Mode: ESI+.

{"spectrum": "F1", "selected_ion_mz": 233.0632, "precursor_charge": "1+", "mz_array": [233.0632,201.0371,143.0191,161.0296,183.0505,192.0557,128.0706,72.0812,215.0552,119.0191], "intensity_array": [100,23,13,12,4,4,3,3,3,3], "ion": ["C7H14NaO7+ precursor","C6H10NaO6+ loss of CH4O","C2H7O7+ loss of C5H7Na","","C5H11O7+ loss of C2H3Na","","","","",""]}
Interpretation: Likely formula C7H14O7 ([M+Na]+, ion C7H14NaO7+). (p = 0.94). tR 20 s.
Candidates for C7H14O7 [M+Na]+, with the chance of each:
  1-methoxycyclohexane-1,2,3,4,5,6-hexol, COC1(O)C(O)C(O)C(O)C(O)C1O 0.19
  6-(hydroxymethyl)-2-methoxyoxane-2,3,4,5-tetrol, COC1(O)OC(CO)C(O)C(O)C1O 0.09
  6-(hydroxymethyl)-6-methoxyoxane-2,3,4,5-tetrol, COC1(CO)OC(O)C(O)C(O)C1O 0.04
  2-(hydroxymethyl)-6-methoxyoxane-2,3,4,5-tetrol, COC1OC(O)(CO)C(O)C(O)C1O 0.04
  other 0.64

{"spectrum": "F2", "selected_ion_mz": 305.1246, "precursor_charge": "1+", "mz_array": [305.1234,287.1142,60.0561,151.0386,200.0699,242.0935,209.0707,123.0435], "intensity_array": [100,16,16,6,5,5,5,4], "ion": ["C14H17N4O4+ precursor","C14H15N4O3+ loss of H2O","","C8H7O3+ loss of C6H10N4O","C12H10NO2+ loss of C2H7N3O2","C13H12N3O2+ loss of CH5NO2","C13H9N2O+ loss of CH8N2O3","C7H7O2+ loss of C7H10N4O2"]}
Interpretation: Likely formula C14H16N4O4 ([M+H]+, ion C14H17N4O4+). (p = 0.90). tR 37 s.

{"spectrum": "F3", "selected_ion_mz": 360.2020, "precursor_charge": "1+", "mz_array": [102.0914,360.2030,123.1171,286.8780,220.2753,62.0607], "intensity_array": [100,40,21,7,7,6], "ion": ["C5H12NO+","C17H30NO7+ precursor","C9H15+","","","C2H8NO+"]}
Interpretation: Likely formula C17H29NO7 ([M+H]+, ion C17H30NO7+). (p = 0.90). tR 65 s.
Candidates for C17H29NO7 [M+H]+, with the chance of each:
  CC1(C)CC(OC(=O)CC(CC(=O)O)C(=O)O)CC(C)(C)N1CCO (in silico) 0.13
  other 0.87

{"spectrum": "F4", "selected_ion_mz": 368.2280, "precursor_charge": "1+", "mz_array": [368.2277,86.0601,87.0443,89.0598,112.0759,133.0858,130.0867,113.0599,233.0328,68.0498], "intensity_array": [100,85,31,25,14,8,6,6,5,5], "ion": ["C16H34NO8+ precursor","C4H8NO+","C4H7O2+","C4H9O2+","C6H10NO+","C6H13O3+","C6H12NO2+","C6H9O2+","","C4H6N+"]}
Interpretation: Best ion formula, uncertain: C16H34NO8+. (p = 0.64). tR 129 s.

{"spectrum": "F5", "selected_ion_mz": 357.1885, "precursor_charge": "1+", "mz_array": [357.1890,283.1521,339.1792,347.0004,225.1105,299.9371,67.0499], "intensity_array": [100,13,4,4,4,3,3], "ion": ["C16H30NaO7+ precursor","C13H24NaO5+ loss of C3H6O2","C16H28NaO6+ loss of H2O","","C10H18NaO4+ loss of C6H12O3","",""]}
Interpretation: Likely formula C16H30O7 ([M+Na]+, ion C16H30NaO7+). (p = 0.92). tR 135 s.

{"spectrum": "F6", "selected_ion_mz": 482.2604, "precursor_charge": "1+", "mz_array": [153.1276,135.1169,115.0391,133.0498,184.0733,104.1070,97.0286,73.0286,93.0697,229.1184], "intensity_array": [100,15,12,12,11,11,11,7,6,5], "ion": ["C10H17O+","C10H15+","C5H7O3+","C5H9O4+","C9H12O4+•","","C5H5O2+","C3H5O2+","C7H9+",""]}
Interpretation: Likely formula C21H36O11 ([M+NH4]+, ion C21H40NO11+). (p = 0.96). tR 169 s.

{"spectrum": "F7", "selected_ion_mz": 636.3806, "precursor_charge": "1+", "mz_array": [73.0287,89.0599,133.0860,87.0442,177.1120,205.1073,134.0894,90.0631,131.0708,473.7803], "intensity_array": [100,93,65,20,11,7,6,5,5,4], "ion": ["C3H5O2+","C4H9O2+","C6H13O3+","C4H7O2+","C8H17O4+","C9H17O5+","","","C6H11O3+",""]}
Interpretation: Likely formula C27H54O15 ([M+NH4]+, ion C27H58NO15+). Likely class: Carboxylic acids and derivatives. (p = 0.97). tR 181 s.
Candidates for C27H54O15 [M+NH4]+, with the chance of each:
  O=C(O)CCOCCOCCOCCOCCOCCOCCOCCOCCOCCOCCOCCOCCO 0.16
  O=COCCOCCOCCOCCOCCOCCOCCOCCOCCOCCOCCOCCOCCO (in silico) 0.11
  COC(=O)COCCOCCOCCOCCOCCOCCOCCOCCOCCOCCOCCOCCO 0.07
  other 0.66

{"spectrum": "F8", "selected_ion_mz": 485.1997, "precursor_charge": "1+", "mz_array": [317.0845,485.1989,425.2166,109.0649,133.0856,89.0594,87.0443,392.1939,371.6747,173.8258], "intensity_array": [100,90,18,6,5,5,4,3,3,3], "ion": ["C11H18NaO9+ loss of C10H16O2","C21H34NaO11+ precursor","","C7H9O+","C6H13O3+","C4H9O2+","","","",""]}
Interpretation: Likely formula C21H34O11 ([M+Na]+, ion C21H34NaO11+). (p = 0.94). tR 204 s.

{"spectrum": "F9", "selected_ion_mz": 365.1941, "precursor_charge": "1+", "mz_array": [365.1932,347.1835,95.0856,107.0855,127.1120,93.0699,81.0700,109.0650,163.1118,99.0441], "intensity_array": [100,11,9,8,8,8,7,7,7,7], "ion": ["C18H30NaO6+ precursor","C18H28NaO5+ loss of H2O","C7H11+","C8H11+","C8H15O+","C7H9+","C6H9+","C7H9O+","C11H15O+","C5H7O2+"]}
Interpretation: The ion is C18H30NaO6+. (p = 0.90). tR 230 s.

{"spectrum": "F10", "selected_ion_mz": 475.1966, "precursor_charge": "1+", "mz_array": [149.0599,59.0497,105.0336,117.0911,193.0860,163.0755,415.1860,161.0365,149.0238,355.1646], "intensity_array": [100,33,18,13,13,9,8,7,5,4], "ion": ["C9H9O2+","C3H7O+","C7H5O+","C6H13O2+","C11H13O3+","C10H11O2+","","","C8H5O3+",""]}
Interpretation: The ion is C25H31O9+. Another ion of the same compound would help confirm this. (p = 0.97). tR 276 s.

{"spectrum": "F11", "selected_ion_mz": 332.1496, "precursor_charge": "1+", "mz_array": [149.0600,105.0336,268.0588,307.0442,197.0109,97.8599,59.9090], "intensity_array": [100,14,7,4,3,3,3], "ion": ["C9H9O2+ (piece *CCOC(=O)c1ccccc1)","C7H5O+ benzoyl","","","","",""]}
Interpretation: Best structure, with high confidence: Diethylene glycol dibenzoate, O=C(OCCOCCOC(=O)c1ccccc1)c1ccccc1 (C18H18O5, [M+NH4]+). Likely class: Benzene and substituted derivatives. (p = 0.95). tR 295 s.
Candidates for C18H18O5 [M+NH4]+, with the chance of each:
  Diethylene glycol dibenzoate, O=C(OCCOCCOC(=O)c1ccccc1)c1ccccc1 0.95
  other 0.05

{"spectrum": "F12", "selected_ion_mz": 572.4379, "precursor_charge": "1+", "mz_array": [89.0599,133.0861,57.0704,71.0860,85.1014,177.1118,59.0497,87.0441,109.1013,107.0854], "intensity_array": [100,62,27,24,24,23,23,16,14,12], "ion": ["C4H9O2+","C6H13O3+","C4H9+","C5H11+","C6H13+","C8H17O4+","C3H7O+","C4H7O2+","C8H13+","C8H11+"]}
Interpretation: Likely formula C28H58O10 ([M+NH4]+, ion C28H62NO10+). Likely class: Organooxygen compounds. (p = 0.94). tR 316 s.
Candidates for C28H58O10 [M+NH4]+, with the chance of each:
  CCCCCCCCCCOCCOCCOCCOCCOCCOCCOCCOCCOCCO 0.53
  CC(C)CCCCCCCOCCOCCOCCOCCOCCOCCOCCOCCOCCO 0.04
  other 0.43

{"spectrum": "F13", "selected_ion_mz": 427.1059, "precursor_charge": "1+", "mz_array": [105.0336,427.1072,197.0120,163.0755,215.0228,399.1110,381.1009,305.0690,59.0497,95.0855], "intensity_array": [100,63,55,44,32,16,16,13,11,11], "ion": ["C7H5O+","C19H23O9S+ precursor","C5H9O6S+","C10H11O2+","C5H11O7S+","C18H23O8S+ loss of CO","C18H21O7S+ loss of CH2O2","C12H17O7S+ loss of C7H6O2","C3H7O+","C7H11+"]}
Interpretation: Precursor ion composition C19H23O9S+; no structure assigned. tR 325 s.

{"spectrum": "F14", "selected_ion_mz": 452.3940, "precursor_charge": "1+", "mz_array": [89.0598,71.0859,133.0860,103.0391,57.0704,85.1013,103.0754,239.1491,207.1230,253.1284], "intensity_array": [100,78,73,69,63,52,39,35,22,19], "ion": ["","C5H11+","","C4H7O3+","C4H9+","C6H13+","C5H11O2+","C10H23O6+","C9H19O5+",""]}
Interpretation: Likely formula C24H50O6 ([M+NH4]+, ion C24H54NO6+). (p = 0.93). tR 359 s.
Candidates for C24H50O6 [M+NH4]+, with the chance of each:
  CCCCCCCCCCCCCCOCCOCCOCCOCCOCCO 0.49
  other 0.51

{"spectrum": "F15", "selected_ion_mz": 455.3513, "precursor_charge": "1+", "mz_array": [207.1745,229.1589,455.3528,189.1639,233.1538,89.0598,437.3419,247.1694,133.0860,57.0704], "intensity_array": [100,67,62,40,36,34,27,24,18,14], "ion": ["C14H23O+","C16H21O+","C30H47O3+ precursor","C14H21+","C15H21O2+","","C30H45O2+ loss of H2O","C16H23O2+","","C4H9+"]}
Interpretation: The ion is C30H47O3+. Likely class: Prenol lipids. (p = 1.00). tR 365 s.

{"spectrum": "F16", "selected_ion_mz": 686.5046, "precursor_charge": "1+", "mz_array": [89.0598,73.0287,133.0860,71.0859,57.0704,85.1013,177.1123,87.0442,73.0652,99.1168], "intensity_array": [100,83,71,63,52,48,20,11,10,10], "ion": ["C4H9O2+","C3H5O2+","C6H13O3+","C5H11+","C4H9+","C6H13+","C8H17O4+","C4H7O2+","C4H9O+","C7H15+"]}
Interpretation: Likely formula C34H68O12 ([M+NH4]+, ion C34H72NO12+). Likely class: Carboxylic acids and derivatives. (p = 0.97). tR 367 s.
Candidates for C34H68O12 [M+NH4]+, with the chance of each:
  CCCCCCCCCCCCCOCCOCCOCCOCCOCCOCCOCCOCCOCCOCCC(=O)O 0.17
  CCCCCCCCCCCCCOCCOCCOCCOCCOCCOCCOCCOCCOCCOCCOC=O (in silico) 0.12
  other 0.71

{"spectrum": "F17", "selected_ion_mz": 872.6311, "precursor_charge": "1+", "mz_array": [309.2787,89.0597,133.0866,87.0441,712.5074,468.1480,580.3922,269.1102,83.0859,72.9644], "intensity_array": [100,28,22,6,6,5,5,5,4,4], "ion": ["C20H37O2+","C4H9O2+","C6H13O3+","C4H7O2+","","","","","C6H11+",""]}
Interpretation: Likely formula C44H86O15 ([M+NH4]+, ion C44H90NO15+). (p = 0.91). tR 398 s.
Candidates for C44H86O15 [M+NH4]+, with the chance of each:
  CCCCCCCCC=CCCCCCCCC(=O)OCCOCCOCCOCCOCCOCCOCCOCCOCCOCCOCCOCCOCCO (in silico) 0.20
  other 0.80

{"spectrum": "F18", "selected_ion_mz": 558.4366, "precursor_charge": "1+", "mz_array": [227.1644,209.1538,127.1118,109.1013,151.1116,191.1431,123.0805,125.0962,85.0649,149.1327], "intensity_array": [100,89,58,47,24,20,15,12,11,10], "ion": ["C13H23O3+","C13H21O2+","C8H15O+","C8H13+","C10H15O+","C13H19O+","C8H11O+","C8H13O+","C5H9O+","C11H17+"]}
Interpretation: Precursor ion composition C31H60NO7+; no structure assigned. tR 402 s.

{"spectrum": "F19", "selected_ion_mz": 162.1026, "precursor_charge": "1+", "mz_array": [162.1024,121.0761,135.0914,135.0662,122.0837,147.0783,134.0711,145.0508,121.0511,120.0811], "intensity_array": [100,3,2,2,1,1,1,1,1,1], "ion": ["C9H12N3+ precursor","C7H9N2+ loss of C2H3N","C8H11N2+ loss of HCN","","C7H10N2+•","C8H9N3+•","C7H8N3+ loss of C2H4","","","C8H10N+ loss of CH2N2"]}
Interpretation: The ion is C9H12N3+. (p = 0.93). tR 612 s.

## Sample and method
Species: Homo sapiens
Acquired on: Q Exactive
Method: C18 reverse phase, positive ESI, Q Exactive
Time: day 5
Extract: ethanol-water (1:1)
Treatment: bacteriophage therapy with antibiotics
Clinical group: Staphylococcus aureus device infection
Material: skin swab
Data set: Bacteriophage
Tags: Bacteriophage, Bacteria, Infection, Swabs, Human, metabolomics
